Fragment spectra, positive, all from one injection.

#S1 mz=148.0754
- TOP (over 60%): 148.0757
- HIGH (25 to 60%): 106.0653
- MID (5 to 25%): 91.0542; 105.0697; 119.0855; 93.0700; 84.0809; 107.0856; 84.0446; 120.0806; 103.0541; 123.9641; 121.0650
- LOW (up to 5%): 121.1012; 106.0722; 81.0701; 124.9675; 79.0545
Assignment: Composition C9H10NO+; not identified further. Estimated probability 0.99. Eluted at 218 s.
Peak assignments: 79.0545 C6H7+ loss of C3H3NO; 81.0701 C6H9+ loss of C3HNO; 84.0446 C4H6NO+ loss of C5H4; 91.0542 C7H7+ loss of C2H3NO; 93.0700 C7H9+ loss of C2HNO; 103.0541 C8H7+ loss of CH3NO; 105.0697 C8H9+ loss of HNCO; 106.0653 C7H8N+ loss of C2H2O; 120.0806 C8H10N+ loss of CO; 121.0650 C8H9O+ loss of HCN; 148.0757 precursor

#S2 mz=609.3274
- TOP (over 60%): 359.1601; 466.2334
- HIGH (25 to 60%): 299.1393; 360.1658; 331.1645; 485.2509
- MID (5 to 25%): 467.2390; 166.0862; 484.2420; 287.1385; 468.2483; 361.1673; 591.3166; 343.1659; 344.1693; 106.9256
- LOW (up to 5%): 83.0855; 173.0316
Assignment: Ion C33H45N4O7+, likely [M+H]+ of C33H44N4O7; structure open. Estimated probability 0.96. Eluted at 219 s.
Peak assignments: 83.0855 C6H11+; 166.0862 C9H12NO2+; 287.1385 C16H19N2O3+; 299.1393 C17H19N2O3+; 331.1645 C18H23N2O4+; 343.1659 C19H23N2O4+; 359.1601 C19H23N2O5+; 466.2334 C26H32N3O5+ loss of C7H13NO2; 468.2483 C26H34N3O5+ loss of C7H11NO2; 485.2509 C26H35N3O6+•; 591.3166 C33H43N4O6+ loss of H2O

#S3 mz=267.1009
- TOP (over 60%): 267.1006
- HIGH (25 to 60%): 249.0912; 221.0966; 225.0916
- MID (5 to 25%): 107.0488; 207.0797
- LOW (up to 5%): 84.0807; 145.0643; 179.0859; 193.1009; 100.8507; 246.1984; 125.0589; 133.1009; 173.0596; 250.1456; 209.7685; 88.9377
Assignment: Composition C17H15O3+; not identified further. Estimated probability 1.00. Eluted at 206 s.
Peak assignments: 107.0488 C7H7O+ loss of C10H8O2; 125.0589 C7H9O2+ loss of C10H6O; 145.0643 C10H9O+ loss of C7H6O2; 173.0596 C11H9O2+ loss of C6H6O; 179.0859 C14H11+ loss of C3H4O3; 193.1009 C15H13+ loss of C2H2O3; 207.0797 C15H11O+ loss of C2H4O2; 221.0966 C16H13O+ loss of CH2O2; 225.0916 C15H13O2+ loss of C2H2O; 249.0912 C17H13O2+ loss of H2O; 267.1006 precursor

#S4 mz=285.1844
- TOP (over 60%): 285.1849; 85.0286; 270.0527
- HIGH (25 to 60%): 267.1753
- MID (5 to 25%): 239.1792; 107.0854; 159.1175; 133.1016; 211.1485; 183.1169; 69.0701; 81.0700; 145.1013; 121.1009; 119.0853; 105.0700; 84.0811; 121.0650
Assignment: Composition C19H25O2+; not identified further. Estimated probability 1.00. Eluted at 208 s.
Peak assignments: 69.0701 C5H9+; 81.0700 C6H9+; 85.0286 C4H5O2+; 105.0700 C8H9+ loss of C11H16O2; 107.0854 C8H11+ loss of C11H14O2; 119.0853 C9H11+ loss of C10H14O2; 121.0650 C8H9O+ loss of C11H16O; 121.1009 C9H13+ loss of C10H12O2; 133.1016 C10H13+ loss of C9H12O2; 145.1013 C11H13+ loss of C8H12O2; 159.1175 C12H15+ loss of C7H10O2; 183.1169 C14H15+ loss of C5H10O2; 211.1485 C16H19+ loss of C3H6O2; 239.1792 C18H23+ loss of CH2O2; 267.1753 C19H23O+ loss of H2O; 285.1849 precursor
Ranked candidates: formestane, CC12CCC3C(CCC4=C(O)C(=O)CCC43C)C1CCC2=O as [M+H-H2O]+: 0.30; CC12CCC3C(CC(=O)C4=CC=CCC43C)C1CCC2=O as [M+H]+: 0.06; CC12CCC3C(CC(=O)C4CC(=O)CCC43C)C1CCC2=O as [M+H-H2O]+: 0.04; other: 0.60

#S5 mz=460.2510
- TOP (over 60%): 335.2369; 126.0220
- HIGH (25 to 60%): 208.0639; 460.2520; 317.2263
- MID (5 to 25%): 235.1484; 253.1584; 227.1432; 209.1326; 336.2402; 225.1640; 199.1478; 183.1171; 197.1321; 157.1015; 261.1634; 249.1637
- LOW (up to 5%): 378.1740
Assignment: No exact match. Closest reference: a known compound, CC(CCC(=O)NCCS(=O)(=O)O)C1CCC2C3C(O)CC4CC(=O)CCC4(C)C3CC(O)C12C ([M+H-2H2O]+ 478.2622), shifted by -18.0106 (-H2O). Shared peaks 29, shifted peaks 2. That gives C26H38NO4S+. The scaffold is a hypothesis. Eluted at 207 s.
Peak assignments: 126.0220 C2H8NO3S+; 157.1015 C12H13+; 183.1171 C14H15+; 197.1321 C15H17+; 199.1478 C15H19+; 208.0639 C7H14NO4S+; 209.1326 C16H17+; 225.1640 C17H21+; 227.1432 C16H19O+; 235.1484 C18H19+; 249.1637 C19H21+; 253.1584 C18H21O+; 261.1634 C20H21+ loss of C6H17NO4S; 317.2263 C24H29+ loss of C2H9NO4S; 335.2369 C24H31O+ loss of C2H7NO3S; 460.2520 precursor

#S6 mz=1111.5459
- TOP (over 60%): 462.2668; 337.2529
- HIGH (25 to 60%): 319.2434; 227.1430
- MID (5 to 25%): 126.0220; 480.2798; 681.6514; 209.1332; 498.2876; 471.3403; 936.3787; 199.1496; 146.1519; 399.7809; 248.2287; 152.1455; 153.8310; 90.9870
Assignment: No confident match or formula. Eluted at 214 s.

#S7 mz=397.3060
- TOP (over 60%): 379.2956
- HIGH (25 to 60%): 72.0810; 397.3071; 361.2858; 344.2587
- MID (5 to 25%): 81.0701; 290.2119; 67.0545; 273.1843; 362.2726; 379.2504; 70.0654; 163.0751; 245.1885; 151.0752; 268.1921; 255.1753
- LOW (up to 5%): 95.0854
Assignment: Composition C22H41N2O4+; not identified further. May be an in-source fragment. Estimated probability 1.00. Eluted at 218 s.
Peak assignments: 67.0545 C5H7+; 70.0654 C4H8N+; 72.0810 C4H10N+; 81.0701 C6H9+; 95.0854 C7H11+; 151.0752 C9H11O2+; 163.0751 C10H11O2+; 344.2587 C22H34NO2+ loss of 2 H2O + NH3; 361.2858 C22H37N2O2+ loss of 2 H2O; 379.2956 C22H39N2O3+ loss of H2O; 397.3071 precursor

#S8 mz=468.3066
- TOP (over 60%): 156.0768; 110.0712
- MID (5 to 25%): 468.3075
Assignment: Composition C24H42N3O6+; not identified further. Estimated probability 1.00. Eluted at 206 s.
Peak assignments: 110.0712 C5H8N3+; 156.0768 C6H10N3O2+; 468.3075 precursor

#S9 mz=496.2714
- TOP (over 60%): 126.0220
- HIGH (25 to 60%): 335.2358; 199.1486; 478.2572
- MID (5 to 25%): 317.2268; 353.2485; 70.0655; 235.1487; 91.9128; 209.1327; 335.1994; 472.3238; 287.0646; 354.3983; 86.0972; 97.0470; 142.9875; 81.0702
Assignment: Composition C26H42NO6S+; not identified further. Estimated probability 0.99. Eluted at 205 s.
Peak assignments: 70.0655 C4H8N+; 81.0702 C6H9+; 86.0972 C5H12N+; 126.0220 C2H8NO3S+; 199.1486 C15H19+; 209.1327 C16H17+; 235.1487 C18H19+; 317.2268 C24H29+ loss of C2H13NO6S; 335.1994 C23H27O2+ loss of C3H15NO4S; 335.2358 C24H31O+ loss of C2H11NO5S; 353.2485 C24H33O2+ loss of C2H9NO4S
Ranked candidates: CC(CCC(=O)NCCS(=O)(=O)O)C1CCC2C3=CCC4CC(O)CCC4(C)C3CC(=O)C21C as [M+H]+ (in silico): 0.08; 7-oxo-taurodeoxycholate, CC(CCC(=O)NCCS(=O)(=O)O)C1CCC2C3C(=O)CC4CC(O)CCC4(C)C3CC(O)C12C as [M+H-H2O]+: 0.05; other: 0.87

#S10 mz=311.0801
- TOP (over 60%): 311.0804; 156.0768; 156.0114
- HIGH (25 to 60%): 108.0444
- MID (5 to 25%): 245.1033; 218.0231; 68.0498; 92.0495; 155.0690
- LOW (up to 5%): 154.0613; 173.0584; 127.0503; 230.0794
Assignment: [M+H]+, C12H14N4O4S, O=S(=O)(Nc1cc(OC)nc(OC)n1)c1ccc(N)cc1, Sulfadimethoxine [level 2]. Eluted at 219 s.
Peak assignments: 92.0495 C6H6N+ (*c1ccc(N)cc1); 108.0444 C6H6NO+; 127.0503 C5H7N2O2+ loss of C7H8N2O2S; 154.0613 C6H8N3O2+ (*Nc1cc(OC)nc(OC)n1); 156.0114 C6H6NO2S+ (*S(=O)(=O)c1ccc(N)cc1); 156.0768 C6H10N3O2+ (*Nc1cc(OC)nc(OC)n1); 218.0231 C6H8N3O4S+ (*S(=O)(=O)Nc1cc(OC)nc(OC)n1); 245.1033 C12H13N4O2+ loss of H2O2S; 311.0804 precursor

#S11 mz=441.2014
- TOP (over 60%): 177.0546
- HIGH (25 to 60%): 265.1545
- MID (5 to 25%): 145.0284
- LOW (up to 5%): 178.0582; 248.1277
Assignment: Diferuloyl putrescine, C24H28N2O6, [M+H]+, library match (level 2). SMILES COc1cc(C=CC(=O)NCCCCNC(=O)C=Cc2ccc(O)c(OC)c2)ccc1O. Eluted at 220 s.
Peak assignments: 145.0284 C9H5O2+; 177.0546 C10H9O3+ feruloyl acylium; 248.1277 C14H18NO3+ (*CCCCNC(=O)C=Cc1ccc(O)c(OC)c1); 265.1545 C14H21N2O3+ (*NCCCCNC(=O)C=Cc1ccc(O)c(OC)c1)

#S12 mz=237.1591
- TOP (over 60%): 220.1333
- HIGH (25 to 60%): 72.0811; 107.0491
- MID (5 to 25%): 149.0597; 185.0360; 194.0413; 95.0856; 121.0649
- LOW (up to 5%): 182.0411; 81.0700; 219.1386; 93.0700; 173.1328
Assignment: Composition C13H21N2O2+; not identified further. Estimated probability 1.00. Eluted at 204 s.
Peak assignments: 72.0811 C4H10N+ loss of C9H11NO2; 81.0700 C6H9+ loss of C7H12N2O2; 93.0700 C7H9+ loss of C6H12N2O2; 95.0856 C7H11+ loss of C6H10N2O2; 107.0491 C7H7O+ loss of C6H14N2O; 121.0649 C8H9O+ loss of C5H12N2O; 149.0597 C9H9O2+ loss of C4H12N2; 220.1333 C13H18NO2+ loss of NH3

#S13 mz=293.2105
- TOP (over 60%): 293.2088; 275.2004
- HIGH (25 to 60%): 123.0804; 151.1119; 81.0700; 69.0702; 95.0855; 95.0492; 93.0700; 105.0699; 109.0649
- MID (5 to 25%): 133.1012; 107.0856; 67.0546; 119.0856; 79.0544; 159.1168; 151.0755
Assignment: Unassigned. Eluted at 215 s.

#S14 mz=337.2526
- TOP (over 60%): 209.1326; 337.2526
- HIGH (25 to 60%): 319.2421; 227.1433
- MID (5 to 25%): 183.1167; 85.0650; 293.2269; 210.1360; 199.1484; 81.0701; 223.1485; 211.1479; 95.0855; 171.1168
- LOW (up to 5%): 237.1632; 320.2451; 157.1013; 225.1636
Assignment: Best ion formula, uncertain: C24H33O+. Estimated probability 0.84. Eluted at 213 s.
Peak assignments: 81.0701 C6H9+; 85.0650 C5H9O+; 95.0855 C7H11+; 157.1013 C12H13+ loss of C12H20O; 171.1168 C13H15+ loss of C11H18O; 183.1167 C14H15+ loss of C10H18O; 199.1484 C15H19+ loss of C9H14O; 209.1326 C16H17+ loss of C8H16O; 211.1479 C16H19+ loss of C8H14O; 223.1485 C17H19+ loss of C7H14O; 227.1433 C16H19O+ loss of C8H14; 237.1632 C18H21+ loss of C6H12O; 293.2269 C22H29+ loss of C2H4O; 319.2421 C24H31+ loss of H2O; 337.2526 precursor

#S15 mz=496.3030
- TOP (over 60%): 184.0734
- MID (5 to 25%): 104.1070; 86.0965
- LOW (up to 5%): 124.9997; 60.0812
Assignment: Lipid PC 15:0 (C23H46NO8P, [M+H]+); chains and positions are not fixed. Estimated probability 0.95. Eluted at 220 s.
Peak assignments: 86.0965 C5H12N+; 104.1070 C5H14NO+; 124.9997 C2H6O4P+; 184.0734 C5H15NO4P+

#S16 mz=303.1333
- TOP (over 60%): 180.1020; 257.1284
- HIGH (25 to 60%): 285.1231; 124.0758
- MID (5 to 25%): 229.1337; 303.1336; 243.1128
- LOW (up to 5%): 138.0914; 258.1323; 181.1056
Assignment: Ion C16H19N2O4+, likely [M+H]+ of C16H18N2O4; structure open. Estimated probability 0.93. Eluted at 215 s.
Peak assignments: 124.0758 C7H10NO+ loss of C9H9NO3; 138.0914 C8H12NO+ loss of C8H7NO3; 180.1020 C10H14NO2+ loss of C6H5NO2; 229.1337 C14H17N2O+ loss of C2H2O3; 243.1128 C14H15N2O2+ loss of C2H4O2; 257.1284 C15H17N2O2+ loss of CH2O2; 285.1231 C16H17N2O3+ loss of H2O; 303.1336 precursor
Ranked candidates for C16H18N2O4 [M+H]+: C=CC1=C(C)C(=CC2=C(C)C(CCC(=O)O)C(=O)N2)NC1=O: 0.17; other: 0.83

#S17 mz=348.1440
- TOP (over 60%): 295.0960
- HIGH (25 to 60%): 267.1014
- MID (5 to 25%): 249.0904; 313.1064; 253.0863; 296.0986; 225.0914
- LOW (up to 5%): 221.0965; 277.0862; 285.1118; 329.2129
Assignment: Composition C18H22NO6+; not identified further. Estimated probability 0.99. Eluted at 204 s.
Peak assignments: 221.0965 C16H13O+ loss of C2H9NO5; 225.0914 C15H13O2+ loss of C3H9NO4; 249.0904 C17H13O2+ loss of CH9NO4; 253.0863 C16H13O3+ loss of C2H9NO3; 267.1014 C17H15O3+ loss of CH7NO3; 277.0862 C18H13O3+ loss of H9NO3; 295.0960 C18H15O4+ loss of 2 H2O + NH3; 313.1064 C18H17O5+ loss of H2O + NH3

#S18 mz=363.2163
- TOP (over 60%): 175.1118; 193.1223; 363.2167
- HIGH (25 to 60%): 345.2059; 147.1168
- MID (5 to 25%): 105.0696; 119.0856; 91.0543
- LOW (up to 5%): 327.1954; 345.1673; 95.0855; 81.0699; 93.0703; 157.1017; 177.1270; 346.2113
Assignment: Composition C21H31O5+; not identified further. Estimated probability 1.00. Eluted at 219 s.
Peak assignments: 91.0543 C7H7+; 105.0696 C8H9+; 119.0856 C9H11+; 147.1168 C11H15+; 175.1118 C12H15O+ loss of C9H16O4; 193.1223 C12H17O2+ loss of C9H14O3; 327.1954 C21H27O3+ loss of 2 H2O; 345.2059 C21H29O4+ loss of H2O; 363.2167 precursor

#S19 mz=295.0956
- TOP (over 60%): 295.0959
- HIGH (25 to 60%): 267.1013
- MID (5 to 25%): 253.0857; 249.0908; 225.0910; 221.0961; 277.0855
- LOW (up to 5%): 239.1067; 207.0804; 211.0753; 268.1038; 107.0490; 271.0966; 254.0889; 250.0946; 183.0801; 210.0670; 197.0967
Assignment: Composition C18H15O4+; not identified further. Estimated probability 1.00. Eluted at 204 s.
Peak assignments: 107.0490 C7H7O+ loss of C11H8O3; 207.0804 C15H11O+ loss of C3H4O3; 211.0753 C14H11O2+ loss of C4H4O2; 221.0961 C16H13O+ loss of C2H2O3; 225.0910 C15H13O2+ loss of C3H2O2; 239.1067 C16H15O2+ loss of C2O2; 249.0908 C17H13O2+ loss of CH2O2; 253.0857 C16H13O3+ loss of C2H2O; 267.1013 C17H15O3+ loss of CO; 277.0855 C18H13O3+ loss of H2O; 295.0959 precursor

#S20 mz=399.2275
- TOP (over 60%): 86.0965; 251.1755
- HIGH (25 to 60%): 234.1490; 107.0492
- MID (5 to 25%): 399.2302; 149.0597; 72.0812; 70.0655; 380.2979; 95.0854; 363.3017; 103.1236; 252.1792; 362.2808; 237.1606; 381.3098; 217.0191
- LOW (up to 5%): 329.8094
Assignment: Ion C23H31N2O4+, likely [M+H]+ of C23H30N2O4; structure open. Class: Phenols. Estimated probability 0.96. Eluted at 217 s.
Peak assignments: 70.0655 C4H8N+; 72.0812 C4H10N+; 86.0965 C5H12N+; 95.0854 C7H11+; 103.1236 C5H15N2+; 107.0492 C7H7O+; 149.0597 C9H9O2+; 234.1490 C14H20NO2+ loss of C9H11NO2; 237.1606 C13H21N2O2+ loss of C10H10O2; 251.1755 C14H23N2O2+ loss of C9H8O2; 399.2302 precursor

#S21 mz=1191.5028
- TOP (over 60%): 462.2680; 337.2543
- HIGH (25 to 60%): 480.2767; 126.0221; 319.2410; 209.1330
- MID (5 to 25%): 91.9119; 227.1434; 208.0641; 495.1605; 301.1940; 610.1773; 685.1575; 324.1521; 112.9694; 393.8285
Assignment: Not annotated. Eluted at 214 s.

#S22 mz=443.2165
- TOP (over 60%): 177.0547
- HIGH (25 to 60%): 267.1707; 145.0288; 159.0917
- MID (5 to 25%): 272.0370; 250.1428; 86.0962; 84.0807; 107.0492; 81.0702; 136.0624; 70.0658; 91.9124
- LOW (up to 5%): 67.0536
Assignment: Composition C24H31N2O6+; not identified further. Class: Cinnamic acids and derivatives. Estimated probability 0.95. Eluted at 217 s.
Peak assignments: 67.0536 C5H7+; 70.0658 C4H8N+; 81.0702 C6H9+; 84.0807 C5H10N+; 86.0962 C5H12N+; 107.0492 C7H7O+; 145.0288 C9H5O2+; 159.0917 C10H11N2+; 177.0547 C10H9O3+; 250.1428 C14H20NO3+ loss of C10H11NO3; 267.1707 C14H23N2O3+ loss of C10H8O3

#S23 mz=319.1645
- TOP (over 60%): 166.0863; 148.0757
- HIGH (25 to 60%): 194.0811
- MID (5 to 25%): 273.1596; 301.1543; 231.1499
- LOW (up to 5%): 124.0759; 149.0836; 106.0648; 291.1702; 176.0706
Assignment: Ion C17H23N2O4+, likely [M+H]+ of C17H22N2O4; structure open. Estimated probability 0.86. Eluted at 210 s.
Peak assignments: 124.0759 C7H10NO+ loss of C10H13NO3; 148.0757 C9H10NO+ loss of C8H13NO3; 166.0863 C9H12NO2+ loss of C8H11NO2; 194.0811 C10H12NO3+ loss of C7H11NO; 231.1499 C14H19N2O+ loss of C3H4O3; 273.1596 C16H21N2O2+ loss of CH2O2; 301.1543 C17H21N2O3+ loss of H2O

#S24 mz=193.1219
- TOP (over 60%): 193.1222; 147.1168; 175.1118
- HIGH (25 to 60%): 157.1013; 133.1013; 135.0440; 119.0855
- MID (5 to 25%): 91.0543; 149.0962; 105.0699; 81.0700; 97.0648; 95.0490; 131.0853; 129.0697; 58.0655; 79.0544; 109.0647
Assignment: Composition C12H17O2+; not identified further. Estimated probability 1.00. Eluted at 202 s.
Peak assignments: 79.0544 C6H7+ loss of C6H10O2; 81.0700 C6H9+ loss of C6H8O2; 91.0543 C7H7+ loss of C5H10O2; 95.0490 C6H7O+ loss of C6H10O; 97.0648 C6H9O+ loss of C6H8O; 105.0699 C8H9+ loss of C4H8O2; 109.0647 C7H9O+ loss of C5H8O; 119.0855 C9H11+ loss of C3H6O2; 129.0697 C10H9+ loss of C2H8O2; 131.0853 C10H11+ loss of C2H6O2; 133.1013 C10H13+ loss of C2H4O2; 135.0440 C8H7O2+ loss of C4H10; 147.1168 C11H15+ loss of CH2O2; 149.0962 C10H13O+ loss of C2H4O; 157.1013 C12H13+ loss of 2 H2O; 175.1118 C12H15O+ loss of H2O; 193.1222 precursor

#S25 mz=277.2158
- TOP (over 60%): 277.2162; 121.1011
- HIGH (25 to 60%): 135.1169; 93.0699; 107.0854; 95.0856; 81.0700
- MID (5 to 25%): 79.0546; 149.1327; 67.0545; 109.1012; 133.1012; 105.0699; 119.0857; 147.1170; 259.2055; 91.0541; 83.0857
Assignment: Composition C18H29O2+; not identified further. Estimated probability 1.00. Eluted at 208 s.
Peak assignments: 67.0545 C5H7+; 79.0546 C6H7+ loss of C12H22O2; 81.0700 C6H9+ loss of C12H20O2; 83.0857 C6H11+ loss of C12H18O2; 91.0541 C7H7+ loss of C11H22O2; 93.0699 C7H9+ loss of C11H20O2; 95.0856 C7H11+ loss of C11H18O2; 105.0699 C8H9+ loss of C10H20O2; 107.0854 C8H11+ loss of C10H18O2; 109.1012 C8H13+ loss of C10H16O2; 119.0857 C9H11+ loss of C9H18O2; 121.1011 C9H13+ loss of C9H16O2; 133.1012 C10H13+ loss of C8H16O2; 135.1169 C10H15+ loss of C8H14O2; 147.1170 C11H15+ loss of C7H14O2; 149.1327 C11H17+ loss of C7H12O2; 259.2055 C18H27O+ loss of H2O; 277.2162 precursor

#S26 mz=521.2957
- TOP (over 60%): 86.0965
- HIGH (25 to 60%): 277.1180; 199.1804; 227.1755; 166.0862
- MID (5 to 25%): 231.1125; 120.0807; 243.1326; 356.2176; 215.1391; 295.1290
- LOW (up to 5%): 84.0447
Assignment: Ion C26H41N4O7+, likely [M+H]+ of C26H40N4O7; structure open. Estimated probability 1.00. Eluted at 203 s.
Peak assignments: 84.0447 C4H6NO+; 86.0965 C5H12N+; 120.0807 C8H10N+; 166.0862 C9H12NO2+; 199.1804 C11H23N2O+; 215.1391 C10H19N2O3+; 227.1755 C12H23N2O2+; 231.1125 C13H15N2O2+; 277.1180 C14H17N2O4+; 295.1290 C14H19N2O5+; 356.2176 C17H30N3O5+ loss of C9H11NO2
Ranked candidates for C26H40N4O7 [M+H]+: CCC(C)C(N)C(=O)NC(C(=O)NC(CCC(=O)O)C(=O)NC(Cc1ccccc1)C(=O)O)C(C)CC (in silico): 0.11; CCC(C)C(N)C(=O)NC(CC(C)C)C(=O)NC(CCC(=O)O)C(=O)NC(Cc1ccccc1)C(=O)O (in silico): 0.04; CCC(C)C(NC(=O)C(N)CC(C)C)C(=O)NC(CCC(=O)O)C(=O)NC(Cc1ccccc1)C(=O)O (in silico): 0.04; other: 0.81

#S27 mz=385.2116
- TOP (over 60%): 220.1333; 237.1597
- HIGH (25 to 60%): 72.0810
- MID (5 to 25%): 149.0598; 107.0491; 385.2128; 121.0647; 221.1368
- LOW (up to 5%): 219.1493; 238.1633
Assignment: Composition C22H29N2O4+; not identified further. Estimated probability 0.98. Eluted at 203 s.
Peak assignments: 72.0810 C4H10N+; 107.0491 C7H7O+; 121.0647 C8H9O+; 149.0598 C9H9O2+; 219.1493 C13H19N2O+ loss of C9H10O3; 220.1333 C13H18NO2+ loss of C9H11NO2; 237.1597 C13H21N2O2+ loss of C9H8O2; 385.2128 precursor

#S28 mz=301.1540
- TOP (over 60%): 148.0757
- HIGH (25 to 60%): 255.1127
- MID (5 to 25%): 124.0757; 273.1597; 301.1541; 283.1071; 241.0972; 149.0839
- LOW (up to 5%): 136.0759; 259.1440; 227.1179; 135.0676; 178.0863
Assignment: Composition C17H21N2O3+; not identified further. Estimated probability 1.00. Eluted at 217 s.
Peak assignments: 124.0757 C7H10NO+ loss of C10H11NO2; 136.0759 C8H10NO+ loss of C9H11NO2; 148.0757 C9H10NO+ loss of C8H11NO2; 227.1179 C14H15N2O+ loss of C3H6O2; 241.0972 C14H13N2O2+ loss of C3H8O; 255.1127 C15H15N2O2+ loss of C2H6O; 259.1440 C15H19N2O2+ loss of C2H2O; 273.1597 C16H21N2O2+ loss of CO; 301.1541 precursor

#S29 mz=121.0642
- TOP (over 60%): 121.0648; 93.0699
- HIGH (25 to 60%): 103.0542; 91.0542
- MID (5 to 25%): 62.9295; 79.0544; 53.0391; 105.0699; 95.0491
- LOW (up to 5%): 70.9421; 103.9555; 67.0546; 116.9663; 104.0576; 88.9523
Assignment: Composition C8H9O+; not identified further. Estimated probability 1.00. Eluted at 212 s.
Peak assignments: 53.0391 C4H5+ loss of C4H4O; 67.0546 C5H7+ loss of C3H2O; 79.0544 C6H7+ loss of C2H2O; 91.0542 C7H7+ loss of CH2O; 93.0699 C7H9+ loss of CO; 95.0491 C6H7O+ loss of C2H2; 103.0542 C8H7+ loss of H2O; 121.0648 precursor

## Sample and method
Source: Mus musculus
Instrument: Q Exactive
Study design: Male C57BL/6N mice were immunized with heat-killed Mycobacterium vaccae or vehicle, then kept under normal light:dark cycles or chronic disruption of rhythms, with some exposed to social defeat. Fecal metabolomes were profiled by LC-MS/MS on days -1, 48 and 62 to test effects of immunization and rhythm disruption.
Treatment: vehicle (borate-buffered saline)
Setting: normal light:dark cycle
Latitude and longitude as deposited: 40.10 N, 107.25 W
Time: day -1
Social defeat: SD
Strain: C57BL/6N
Material: feces
Method: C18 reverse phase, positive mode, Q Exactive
Title: ONR Primary - Stool
MassIVE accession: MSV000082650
